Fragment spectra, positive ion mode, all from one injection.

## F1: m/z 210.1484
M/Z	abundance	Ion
79.0567	318
81.0350	1000	C5H5O+
81.0693	322	C6H9+
83.0883	339
91.0557	519	C7H7+
95.0495	265	C6H7O+
105.0708	352	C8H9+
119.0869	375	C9H11+ (loss of C3H9NO2)
129.0708	390	C10H9+ (loss of C2H11NO2)
166.0671	276
Interpretation: The ion is C12H20NO2+. Eluted at 315 s.

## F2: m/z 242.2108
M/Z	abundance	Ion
43.0212	317
67.0556	454	C5H7+
79.0551	303	C6H7+
81.0700	712	C6H9+
83.0862	504	C6H11+
95.0859	1000	C7H11+
97.1004	321	C7H13+
109.1016	744	C8H13+
179.1777	234
225.1852	594	C14H25O2+ (loss of NH3)
Interpretation: The ion is C14H28NO2+. Eluted at 316 s.

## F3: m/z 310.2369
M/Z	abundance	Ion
79.0558	350	C6H7+
81.0704	288	C6H9+
91.0526	280
95.0523	356
109.0649	724	C7H9O+
233.1947	377
275.2002	1000	C18H27O2+ (loss of H2O + NH3)
292.2280	391	C18H30NO2+ (loss of H2O)
293.2129	720	C18H29O3+ (loss of NH3)
310.2356	291	C18H32NO3+ precursor
Interpretation: The ion is C18H32NO3+. Eluted at 317 s.
Ranked candidates for C18H28O3 [M+NH4]+: 17beta-Hydroxy-2-oxa-5alpha-androstan-3-one, CC12CCC3C(CCC4CC(=O)OCC43C)C1CCC2O: 15%; other: 85%

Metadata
Source given for the study: unidentified soil organisms
MS platform: TripleTOF 5600
Material: soil
Method: positive mode, TripleTOF 5600
Study: Nitrogen deposition soil samples
Tags: untargeted soil metabolomics
